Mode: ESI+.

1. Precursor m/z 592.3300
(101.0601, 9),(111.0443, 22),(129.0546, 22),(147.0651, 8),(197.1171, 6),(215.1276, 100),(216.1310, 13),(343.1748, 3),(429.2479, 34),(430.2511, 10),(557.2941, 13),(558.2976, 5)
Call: Ion C28H50NO12+, likely [M+NH4]+ of C28H46O12; structure open. Retention 4.9 min.
Possible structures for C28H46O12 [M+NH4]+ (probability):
CC(C)(COC(=O)CCCCC(=O)O)COC(=O)CCCCC(=O)OCC(C)(C)COC(=O)CCCCC(=O)O (in silico), p=0.22
other, p=0.78
Fragment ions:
101.0601: C5H9O2+
111.0443: C6H7O2+
129.0546: C6H9O3+
147.0651: C6H11O4+
197.1171: C11H17O3+
215.1276: C11H19O4+
429.2479: C22H37O8+

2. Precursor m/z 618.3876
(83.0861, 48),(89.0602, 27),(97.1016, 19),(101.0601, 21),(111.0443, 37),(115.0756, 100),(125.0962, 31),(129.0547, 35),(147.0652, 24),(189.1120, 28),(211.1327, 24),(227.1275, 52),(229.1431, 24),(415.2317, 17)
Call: Ion C31H56NO11+, likely [M+NH4]+ of C31H52O11; structure open. Retention 5.1 min.
Fragment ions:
83.0861: C6H11+
89.0602: C4H9O2+
97.1016: C7H13+
101.0601: C5H9O2+
111.0443: C6H7O2+
115.0756: C6H11O2+
129.0547: C6H9O3+
147.0652: C6H11O4+
189.1120: C9H17O4+
211.1327: C12H19O3+
227.1275: C12H19O4+
229.1431: C12H21O4+

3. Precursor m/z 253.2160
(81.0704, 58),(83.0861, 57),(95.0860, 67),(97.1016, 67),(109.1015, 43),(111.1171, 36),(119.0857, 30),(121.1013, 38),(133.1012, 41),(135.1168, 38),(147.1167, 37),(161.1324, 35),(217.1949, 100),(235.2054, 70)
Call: Ion formula C16H29O2+; adduct and structure open. Retention 5.2 min.
Fragment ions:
81.0704: C6H9+
83.0861: C6H11+
95.0860: C7H11+
97.1016: C7H13+
109.1015: C8H13+
111.1171: C8H15+
119.0857: C9H11+
121.1013: C9H13+
135.1168: C10H15+
217.1949: C16H25+ (loss of 2 H2O)
235.2054: C16H27O+ (loss of H2O)

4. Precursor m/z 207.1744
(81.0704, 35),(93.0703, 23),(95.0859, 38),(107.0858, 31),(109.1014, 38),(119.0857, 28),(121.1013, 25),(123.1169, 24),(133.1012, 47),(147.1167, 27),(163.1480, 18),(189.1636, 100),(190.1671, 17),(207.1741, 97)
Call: Ion formula C14H23O+; adduct and structure open. Retention 4.8 min.
Fragment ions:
81.0704: C6H9+
93.0703: C7H9+
95.0859: C7H11+
107.0858: C8H11+
109.1014: C8H13+ (loss of C6H10O)
119.0857: C9H11+ (loss of C5H12O)
121.1013: C9H13+ (loss of C5H10O)
123.1169: C9H15+ (loss of C5H8O)
147.1167: C11H15+ (loss of C3H8O)
163.1480: C12H19+ (loss of C2H4O)
189.1636: C14H21+ (loss of H2O)
207.1741: C14H23O+ precursor

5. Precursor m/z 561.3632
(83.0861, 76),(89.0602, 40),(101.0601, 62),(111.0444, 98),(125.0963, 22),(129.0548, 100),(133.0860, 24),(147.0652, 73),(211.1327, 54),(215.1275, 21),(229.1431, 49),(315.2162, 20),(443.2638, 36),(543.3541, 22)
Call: Formula only (level 4): C29H52O10, [M+H]+. Retention 5.1 min.
Fragment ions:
83.0861: C6H11+
89.0602: C4H9O2+
101.0601: C5H9O2+
111.0444: C6H7O2+
129.0548: C6H9O3+
147.0652: C6H11O4+
211.1327: C12H19O3+
215.1275: C11H19O4+
229.1431: C12H21O4+
315.2162: C17H31O5+
443.2638: C23H39O8+
543.3541: C29H51O9+ (loss of H2O)

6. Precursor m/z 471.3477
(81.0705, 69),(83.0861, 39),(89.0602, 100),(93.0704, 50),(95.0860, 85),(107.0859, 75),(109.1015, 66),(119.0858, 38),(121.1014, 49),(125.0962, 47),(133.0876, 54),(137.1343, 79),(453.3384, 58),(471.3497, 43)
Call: Ion formula C30H47O4+; adduct and structure open. Likely class: Prenol lipids. Retention 5.1 min.
Fragment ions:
81.0705: C6H9+
83.0861: C6H11+
93.0704: C7H9+
95.0860: C7H11+
107.0859: C8H11+
109.1015: C8H13+
119.0858: C9H11+
121.1014: C9H13+
453.3384: C30H45O3+ (loss of H2O)
471.3497: C30H47O4+ precursor

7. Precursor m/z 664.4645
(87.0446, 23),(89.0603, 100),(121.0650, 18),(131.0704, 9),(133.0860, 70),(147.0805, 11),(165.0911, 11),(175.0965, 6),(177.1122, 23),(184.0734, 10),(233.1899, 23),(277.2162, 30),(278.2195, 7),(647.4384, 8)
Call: Ion C34H66NO11+, likely [M+NH4]+ of C34H62O11; structure open. Retention 5.3 min.
Possible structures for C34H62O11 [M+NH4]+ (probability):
Oxtoxynol-10, CC(C)(C)CC(C)(C)c1ccc(OCCOCCOCCOCCOCCOCCOCCOCCOCCOCCO)cc1, p=0.48
CCCCCCCCc1ccc(OCCOCCOCCOCCOCCOCCOCCOCCOCCOCCO)cc1, p=0.10
other, p=0.42
Fragment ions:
87.0446: C4H7O2+
89.0603: C4H9O2+
121.0650: C8H9O+
131.0704: C6H11O3+
147.0805: C10H11O+
165.0911: C10H13O2+
175.0965: C8H15O4+
177.1122: C8H17O4+
233.1899: C16H25O+
277.2162: C18H29O2+
647.4384: C34H63O11+ (loss of NH3)

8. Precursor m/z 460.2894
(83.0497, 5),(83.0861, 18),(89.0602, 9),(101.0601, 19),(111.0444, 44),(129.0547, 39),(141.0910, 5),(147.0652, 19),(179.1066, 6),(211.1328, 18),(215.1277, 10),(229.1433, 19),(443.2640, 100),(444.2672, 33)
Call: Ion C23H42NO8+, likely [M+NH4]+ of C23H38O8; structure open. Retention 5.3 min.
Possible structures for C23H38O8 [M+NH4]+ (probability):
CC1(C)COC(=O)CCCCC(=O)OCCCCCCOC(=O)CCCCC(=O)OC1, p=0.17
CC1(C)CCOC(=O)CCCCC(=O)OCC(C)(C)COC(=O)CCCCC(=O)OC1 (in silico), p=0.10
other, p=0.73
Fragment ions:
83.0497: C5H7O+
83.0861: C6H11+
89.0602: C4H9O2+
101.0601: C5H9O2+
111.0444: C6H7O2+
129.0547: C6H9O3+
141.0910: C8H13O2+
147.0652: C6H11O4+
179.1066: C11H15O2+
211.1328: C12H19O3+
215.1277: C11H19O4+
229.1433: C12H21O4+
443.2640: C23H39O8+ (loss of NH3)

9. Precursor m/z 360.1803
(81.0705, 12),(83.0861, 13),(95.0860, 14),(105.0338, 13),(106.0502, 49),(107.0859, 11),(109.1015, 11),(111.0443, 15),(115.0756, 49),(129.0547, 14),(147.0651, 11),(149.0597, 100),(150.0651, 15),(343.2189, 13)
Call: Ion formula C20H26NO5+; adduct and structure open. Retention 5.1 min.
Fragment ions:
81.0705: C6H9+
83.0861: C6H11+
95.0860: C7H11+
105.0338: C7H5O+
107.0859: C8H11+
109.1015: C8H13+
111.0443: C6H7O2+
115.0756: C6H11O2+
129.0547: C6H9O3+
147.0651: C6H11O4+
149.0597: C9H9O2+

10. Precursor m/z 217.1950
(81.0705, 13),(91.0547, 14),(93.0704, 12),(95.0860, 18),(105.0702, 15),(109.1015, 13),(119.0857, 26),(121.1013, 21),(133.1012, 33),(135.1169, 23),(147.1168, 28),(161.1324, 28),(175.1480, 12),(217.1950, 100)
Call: Ion formula C16H25+; adduct and structure open. Retention 5.2 min.
Fragment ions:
81.0705: C6H9+
91.0547: C7H7+
93.0704: C7H9+
95.0860: C7H11+
105.0702: C8H9+
109.1015: C8H13+
119.0857: C9H11+ (loss of C7H14)
121.1013: C9H13+ (loss of C7H12)
135.1169: C10H15+ (loss of C6H10)
147.1168: C11H15+ (loss of C5H10)
161.1324: C12H17+ (loss of C4H8)
175.1480: C13H19+ (loss of C3H6)
217.1950: C16H25+ precursor

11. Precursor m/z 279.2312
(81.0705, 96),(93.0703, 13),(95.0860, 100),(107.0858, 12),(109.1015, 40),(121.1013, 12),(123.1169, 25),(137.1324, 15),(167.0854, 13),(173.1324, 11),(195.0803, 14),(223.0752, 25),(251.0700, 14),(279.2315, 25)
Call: Ion formula C18H31O2+; adduct and structure open. Retention 5.2 min.
Fragment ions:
81.0705: C6H9+
93.0703: C7H9+
95.0860: C7H11+
107.0858: C8H11+
109.1015: C8H13+
121.1013: C9H13+
123.1169: C9H15+
137.1324: C10H17+
279.2315: C18H31O2+ precursor

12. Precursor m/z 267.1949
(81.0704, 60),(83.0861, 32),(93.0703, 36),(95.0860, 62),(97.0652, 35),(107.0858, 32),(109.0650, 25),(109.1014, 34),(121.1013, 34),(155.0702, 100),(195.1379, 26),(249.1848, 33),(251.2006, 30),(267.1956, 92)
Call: Ion formula C16H27O3+; adduct and structure open. Retention 5.0 min.
Fragment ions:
81.0704: C6H9+
83.0861: C6H11+
93.0703: C7H9+
95.0860: C7H11+
97.0652: C6H9O+
107.0858: C8H11+
109.0650: C7H9O+
109.1014: C8H13+
121.1013: C9H13+
155.0702: C8H11O3+
195.1379: C12H19O2+ (loss of C4H8O)
249.1848: C16H25O2+ (loss of H2O)
267.1956: C16H27O3+ precursor

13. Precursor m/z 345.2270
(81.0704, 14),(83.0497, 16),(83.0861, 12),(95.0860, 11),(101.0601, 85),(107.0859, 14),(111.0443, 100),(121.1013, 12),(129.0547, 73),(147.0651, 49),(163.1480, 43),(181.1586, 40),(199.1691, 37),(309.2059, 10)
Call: Ion C18H33O6+, likely [M+H]+ of C18H32O6; structure open. Retention 4.9 min.
Possible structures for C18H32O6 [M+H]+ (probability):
O=C(O)CCCCCCCCCCCOC(=O)CCCCC(=O)O (in silico), p=0.12
other, p=0.88
Fragment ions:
81.0704: C6H9+
83.0497: C5H7O+
83.0861: C6H11+
95.0860: C7H11+
101.0601: C5H9O2+
107.0859: C8H11+
111.0443: C6H7O2+
121.1013: C9H13+
129.0547: C6H9O3+
147.0651: C6H11O4+
163.1480: C12H19+
181.1586: C12H21O+
199.1691: C12H23O2+
309.2059: C18H29O4+ (loss of 2 H2O)

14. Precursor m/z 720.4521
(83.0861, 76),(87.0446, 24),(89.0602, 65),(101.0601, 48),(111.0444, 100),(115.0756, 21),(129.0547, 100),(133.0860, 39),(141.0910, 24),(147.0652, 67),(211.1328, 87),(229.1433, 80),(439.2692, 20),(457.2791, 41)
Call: Ion C36H66NO13+, likely [M+NH4]+ of C36H62O13; structure open. Retention 5.2 min.
Possible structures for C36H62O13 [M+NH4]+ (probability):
O=C(O)CCCCC(=O)OCCCCCCOC(=O)CCCCC(=O)OCCCCCCOC(=O)CCCCC(=O)OCCCCCCO (in silico), p=0.12
other, p=0.88
Fragment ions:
83.0861: C6H11+
87.0446: C4H7O2+
89.0602: C4H9O2+
101.0601: C5H9O2+
111.0444: C6H7O2+
115.0756: C6H11O2+
129.0547: C6H9O3+
141.0910: C8H13O2+
147.0652: C6H11O4+
211.1328: C12H19O3+
229.1433: C12H21O4+
439.2692: C24H39O7+
457.2791: C24H41O8+

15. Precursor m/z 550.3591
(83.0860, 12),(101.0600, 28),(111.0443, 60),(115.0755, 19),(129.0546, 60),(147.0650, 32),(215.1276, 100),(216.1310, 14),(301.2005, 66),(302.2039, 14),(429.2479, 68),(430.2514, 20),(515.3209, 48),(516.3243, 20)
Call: Ion C27H52NO10+, likely [M+NH4]+ of C27H48O10; structure open. Retention 5.0 min.
Fragment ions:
83.0860: C6H11+
101.0600: C5H9O2+
111.0443: C6H7O2+
115.0755: C6H11O2+
129.0546: C6H9O3+
147.0650: C6H11O4+
215.1276: C11H19O4+
301.2005: C16H29O5+
515.3209: C27H47O9+ (loss of H2O + NH3)

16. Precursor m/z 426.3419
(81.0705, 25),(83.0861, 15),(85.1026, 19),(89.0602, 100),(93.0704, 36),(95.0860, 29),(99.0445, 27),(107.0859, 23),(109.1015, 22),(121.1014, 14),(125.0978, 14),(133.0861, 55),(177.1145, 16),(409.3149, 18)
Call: Ion C21H48NO7+, likely [M+NH4]+ of C21H44O7; structure open. Retention 5.1 min.
Possible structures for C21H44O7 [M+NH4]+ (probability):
CCCCCCCCCOCCOCCOCCOCCOCCOCCO, p=0.49
other, p=0.51
Fragment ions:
81.0705: C6H9+
83.0861: C6H11+
89.0602: C4H9O2+
93.0704: C7H9+
95.0860: C7H11+
99.0445: C5H7O2+
107.0859: C8H11+
109.1015: C8H13+
121.1014: C9H13+
177.1145: C11H15NO+•

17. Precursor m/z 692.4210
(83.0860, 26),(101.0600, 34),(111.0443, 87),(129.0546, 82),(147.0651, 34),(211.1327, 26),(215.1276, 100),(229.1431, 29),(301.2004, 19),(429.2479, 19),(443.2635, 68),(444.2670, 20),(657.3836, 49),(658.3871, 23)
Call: Ion C34H62NO13+, likely [M+NH4]+ of C34H58O13; structure open. Retention 5.2 min.
Fragment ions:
83.0860: C6H11+
101.0600: C5H9O2+
111.0443: C6H7O2+
129.0546: C6H9O3+
147.0651: C6H11O4+
211.1327: C12H19O3+
215.1276: C11H19O4+
229.1431: C12H21O4+
429.2479: C22H37O8+
443.2635: C23H39O8+
657.3836: C34H57O12+ (loss of H2O + NH3)

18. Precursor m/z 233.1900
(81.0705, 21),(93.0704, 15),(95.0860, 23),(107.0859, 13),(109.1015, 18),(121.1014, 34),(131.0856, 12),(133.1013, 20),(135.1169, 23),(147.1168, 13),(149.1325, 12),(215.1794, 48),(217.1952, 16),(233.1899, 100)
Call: Ion formula C16H25O+; adduct and structure open. Possibly formed in the source. Retention 5.3 min.
Fragment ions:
81.0705: C6H9+
93.0704: C7H9+
95.0860: C7H11+
107.0859: C8H11+
109.1015: C8H13+
121.1014: C9H13+
131.0856: C10H11+
135.1169: C10H15+ (loss of C6H10O)
147.1168: C11H15+ (loss of C5H10O)
149.1325: C11H17+ (loss of C5H8O)
215.1794: C16H23+ (loss of H2O)
233.1899: C16H25O+ precursor

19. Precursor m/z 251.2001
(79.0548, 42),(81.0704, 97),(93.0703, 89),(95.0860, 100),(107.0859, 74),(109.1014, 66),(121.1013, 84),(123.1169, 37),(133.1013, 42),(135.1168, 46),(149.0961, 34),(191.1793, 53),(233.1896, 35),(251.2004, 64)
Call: Ion formula C16H27O2+; adduct and structure open. Retention 4.8 min.
Fragment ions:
79.0548: C6H7+
81.0704: C6H9+
93.0703: C7H9+
95.0860: C7H11+
107.0859: C8H11+
109.1014: C8H13+
121.1013: C9H13+
123.1169: C9H15+
135.1168: C10H15+
149.0961: C10H13O+
191.1793: C14H23+ (loss of C2H4O2)
233.1896: C16H25O+ (loss of H2O)
251.2004: C16H27O2+ precursor

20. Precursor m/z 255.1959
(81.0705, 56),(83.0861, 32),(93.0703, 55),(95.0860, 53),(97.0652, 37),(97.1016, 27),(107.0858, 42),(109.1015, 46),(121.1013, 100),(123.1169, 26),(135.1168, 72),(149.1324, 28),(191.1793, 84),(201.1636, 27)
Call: Level 3: related to the [M+H-H2O]+ ion of Brassylic acid, O=C(O)CCCCCCCCCCCC(=O)O, with +C2H4 (+28.0313 Da). Ion formula C15H27O3+. Reads as C2H4 more (chain two carbons longer, or two methyls). Treat the relationship as a lead only. Retention 5.1 min.
Fragment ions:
81.0705: C6H9+
83.0861: C6H11+
93.0703: C7H9+
95.0860: C7H11+
97.0652: C6H9O+
97.1016: C7H13+
107.0858: C8H11+
109.1015: C8H13+
121.1013: C9H13+
123.1169: C9H15+
135.1168: C10H15+
149.1324: C11H17+
191.1793: C14H23+ (loss of CH2O2 + H2O)
201.1636: C15H21+ (loss of 3 H2O)

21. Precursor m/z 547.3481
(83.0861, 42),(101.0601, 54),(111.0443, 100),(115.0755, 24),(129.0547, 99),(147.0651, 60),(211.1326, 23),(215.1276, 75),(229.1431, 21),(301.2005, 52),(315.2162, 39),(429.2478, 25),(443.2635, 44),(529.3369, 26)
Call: Formula C28H50O10 ([M+H]+), rings plus double bonds: 4. No structure assigned. Retention 5.0 min.
Fragment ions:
83.0861: C6H11+
101.0601: C5H9O2+
111.0443: C6H7O2+
115.0755: C6H11O2+
129.0547: C6H9O3+
147.0651: C6H11O4+
211.1326: C12H19O3+
215.1276: C11H19O4+
229.1431: C12H21O4+
301.2005: C16H29O5+
315.2162: C17H31O5+
429.2478: C22H37O8+
443.2635: C23H39O8+
529.3369: C28H49O9+ (loss of H2O)

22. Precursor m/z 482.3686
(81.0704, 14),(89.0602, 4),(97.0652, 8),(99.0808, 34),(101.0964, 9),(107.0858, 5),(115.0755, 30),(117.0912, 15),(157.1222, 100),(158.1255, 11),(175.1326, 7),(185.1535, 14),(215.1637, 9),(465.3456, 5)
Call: Ion C24H52NO8+, likely [M+NH4]+ of C24H48O8; structure open. Retention 4.9 min.
Fragment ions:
81.0704: C6H9+
89.0602: C4H9O2+
97.0652: C6H9O+
99.0808: C6H11O+
101.0964: C6H13O+
107.0858: C8H11+
115.0755: C6H11O2+
117.0912: C6H13O2+
157.1222: C9H17O2+
175.1326: C9H19O3+
185.1535: C11H21O2+
215.1637: C12H23O3+

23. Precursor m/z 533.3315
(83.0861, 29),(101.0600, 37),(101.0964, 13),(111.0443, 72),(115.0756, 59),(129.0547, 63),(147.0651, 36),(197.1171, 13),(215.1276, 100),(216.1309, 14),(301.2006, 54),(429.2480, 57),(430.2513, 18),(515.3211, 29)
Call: Ion C27H49O10+, likely [M+H]+ of C27H48O10; structure open. Retention 5.0 min.
Fragment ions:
83.0861: C6H11+
101.0600: C5H9O2+
101.0964: C6H13O+
111.0443: C6H7O2+
115.0756: C6H11O2+
129.0547: C6H9O3+
147.0651: C6H11O4+
197.1171: C11H17O3+
215.1276: C11H19O4+
301.2006: C16H29O5+
429.2480: C22H37O8+
515.3211: C27H47O9+ (loss of H2O)

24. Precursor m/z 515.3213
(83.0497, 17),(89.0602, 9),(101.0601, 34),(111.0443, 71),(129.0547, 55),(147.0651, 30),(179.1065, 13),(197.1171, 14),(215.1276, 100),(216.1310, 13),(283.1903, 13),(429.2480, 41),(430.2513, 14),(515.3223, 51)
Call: Ion formula C27H47O9+; adduct and structure open. Another ion of the same compound would help confirm this. Retention 5.0 min.
Fragment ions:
83.0497: C5H7O+
89.0602: C4H9O2+
101.0601: C5H9O2+
111.0443: C6H7O2+
129.0547: C6H9O3+
147.0651: C6H11O4+
179.1065: C11H15O2+
197.1171: C11H17O3+
215.1276: C11H19O4+
283.1903: C16H27O4+
429.2480: C22H37O8+ (loss of C5H10O)
515.3223: C27H47O9+ precursor

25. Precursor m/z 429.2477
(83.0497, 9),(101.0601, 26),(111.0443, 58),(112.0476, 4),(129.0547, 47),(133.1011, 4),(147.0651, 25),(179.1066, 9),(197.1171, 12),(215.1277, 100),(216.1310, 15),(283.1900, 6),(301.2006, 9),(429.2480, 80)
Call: Ion formula C22H37O8+; adduct and structure open. Retention 5.2 min.
Fragment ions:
83.0497: C5H7O+
101.0601: C5H9O2+
111.0443: C6H7O2+
129.0547: C6H9O3+
147.0651: C6H11O4+
179.1066: C11H15O2+
197.1171: C11H17O3+
215.1277: C11H19O4+
283.1900: C16H27O4+
301.2006: C16H29O5+
429.2480: C22H37O8+ precursor

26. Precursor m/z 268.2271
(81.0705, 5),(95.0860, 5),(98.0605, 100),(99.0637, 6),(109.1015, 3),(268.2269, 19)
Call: Ion formula C16H30NO2+; adduct and structure open. Retention 5.1 min.
Fragment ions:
81.0705: C6H9+
95.0860: C7H11+
98.0605: C5H8NO+
268.2269: C16H30NO2+ precursor

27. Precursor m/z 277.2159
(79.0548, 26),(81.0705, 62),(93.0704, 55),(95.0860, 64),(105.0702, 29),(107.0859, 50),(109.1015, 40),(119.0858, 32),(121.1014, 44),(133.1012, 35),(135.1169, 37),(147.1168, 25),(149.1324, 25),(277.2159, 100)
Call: Ion formula C18H29O2+; adduct and structure open. Retention 4.9 min.
Fragment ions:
79.0548: C6H7+
81.0705: C6H9+
93.0704: C7H9+
95.0860: C7H11+
105.0702: C8H9+
107.0859: C8H11+
109.1015: C8H13+
119.0858: C9H11+
121.1014: C9H13+
135.1169: C10H15+
147.1168: C11H15+
149.1324: C11H17+
277.2159: C18H29O2+ precursor

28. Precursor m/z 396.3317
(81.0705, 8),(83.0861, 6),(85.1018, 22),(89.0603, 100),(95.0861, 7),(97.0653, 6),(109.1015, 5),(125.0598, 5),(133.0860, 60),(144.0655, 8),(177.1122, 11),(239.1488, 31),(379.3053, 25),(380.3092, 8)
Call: Ion C20H46NO6+, likely [M+NH4]+ of C20H42O6; structure open. Retention 5.3 min.
Possible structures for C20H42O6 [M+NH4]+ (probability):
2-[2-[2-[2-(2-decoxyethoxy)ethoxy]ethoxy]ethoxy]ethanol, CCCCCCCCCCOCCOCCOCCOCCOCCO, p=0.52
CCCCC(C)CCCCOCCOCCOCCOCCOCCO, p=0.06
CCCCCCC(C)CCOCCOCCOCCOCCOCCO, p=0.05
CC(C)CCCCCCCOCCOCCOCCOCCOCCO, p=0.04
CCCCCC(C)CCCOCCOCCOCCOCCOCCO, p=0.04
other, p=0.29
Fragment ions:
81.0705: C6H9+
83.0861: C6H11+
85.1018: C6H13+
89.0603: C4H9O2+
95.0861: C7H11+
97.0653: C6H9O+
109.1015: C8H13+
125.0598: C7H9O2+
177.1122: C8H17O4+
239.1488: C10H23O6+
379.3053: C20H43O6+ (loss of NH3)

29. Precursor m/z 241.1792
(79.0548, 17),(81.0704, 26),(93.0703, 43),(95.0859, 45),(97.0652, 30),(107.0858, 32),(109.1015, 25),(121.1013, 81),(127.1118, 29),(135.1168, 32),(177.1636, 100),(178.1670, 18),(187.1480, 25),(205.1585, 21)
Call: Ion formula C14H25O3+; adduct and structure open. Retention 4.9 min.
Fragment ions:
79.0548: C6H7+
81.0704: C6H9+
93.0703: C7H9+
95.0859: C7H11+
97.0652: C6H9O+
107.0858: C8H11+
109.1015: C8H13+
121.1013: C9H13+
127.1118: C8H15O+
135.1168: C10H15+
177.1636: C13H21+ (loss of CH2O2 + H2O)
187.1480: C14H19+ (loss of 3 H2O)
205.1585: C14H21O+ (loss of 2 H2O)

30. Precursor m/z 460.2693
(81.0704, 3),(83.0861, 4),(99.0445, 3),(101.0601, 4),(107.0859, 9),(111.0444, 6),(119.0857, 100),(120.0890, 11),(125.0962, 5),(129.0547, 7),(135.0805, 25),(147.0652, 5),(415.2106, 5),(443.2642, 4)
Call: Formula only (level 4): C25H35N5O2, [M+Na]+. Retention 4.9 min.
Fragment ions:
107.0859: C8H11+
111.0444: C6H7O2+
119.0857: C9H11+
147.0652: C5H8N4Na+
415.2106: C23H28N4NaO2+ (loss of C2H7N)

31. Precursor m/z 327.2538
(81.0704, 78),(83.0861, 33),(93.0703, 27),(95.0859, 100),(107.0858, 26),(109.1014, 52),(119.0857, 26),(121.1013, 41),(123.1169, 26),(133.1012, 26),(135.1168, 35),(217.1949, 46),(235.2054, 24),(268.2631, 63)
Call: Ion formula C19H35O4+; adduct and structure open. Retention 5.0 min.
Fragment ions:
81.0704: C6H9+
83.0861: C6H11+
93.0703: C7H9+
95.0859: C7H11+
107.0858: C8H11+
109.1014: C8H13+
119.0857: C9H11+
121.1013: C9H13+
123.1169: C9H15+
135.1168: C10H15+
217.1949: C16H25+
235.2054: C16H27O+ (loss of C3H8O3)

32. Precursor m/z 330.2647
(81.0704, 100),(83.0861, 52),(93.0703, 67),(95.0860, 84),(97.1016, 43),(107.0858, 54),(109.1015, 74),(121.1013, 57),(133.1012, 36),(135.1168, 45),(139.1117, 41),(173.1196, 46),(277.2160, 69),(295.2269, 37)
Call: Ion formula C18H36NO4+; adduct and structure open. Retention 4.9 min.
Fragment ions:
81.0704: C6H9+
83.0861: C6H11+
93.0703: C7H9+
95.0860: C7H11+
97.1016: C7H13+
107.0858: C8H11+
109.1015: C8H13+
121.1013: C9H13+
135.1168: C10H15+
139.1117: C9H15O+
173.1196: C12H15N+•
277.2160: C18H29O2+ (loss of 2 H2O + NH3)
295.2269: C18H31O3+ (loss of H2O + NH3)

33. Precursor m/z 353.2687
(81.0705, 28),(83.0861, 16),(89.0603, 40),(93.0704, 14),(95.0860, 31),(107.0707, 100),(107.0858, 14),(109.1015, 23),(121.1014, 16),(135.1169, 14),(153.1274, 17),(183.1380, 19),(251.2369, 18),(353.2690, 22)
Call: Ion formula C21H37O4+; adduct and structure open. Retention 5.3 min.
Fragment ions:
81.0705: C6H9+
83.0861: C6H11+
93.0704: C7H9+
95.0860: C7H11+
107.0707: C4H11O3+
107.0858: C8H11+
109.1015: C8H13+
121.1014: C9H13+
135.1169: C10H15+
153.1274: C10H17O+
183.1380: C11H19O2+
251.2369: C17H31O+
353.2690: C21H37O4+ precursor

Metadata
Source given for the study: environmental samples
Acquired on: Q Exactive
Study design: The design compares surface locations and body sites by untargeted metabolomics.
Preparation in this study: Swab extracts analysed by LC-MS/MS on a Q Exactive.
Run details: material: car surface swab
Dataset: MS Human habitat Group 3
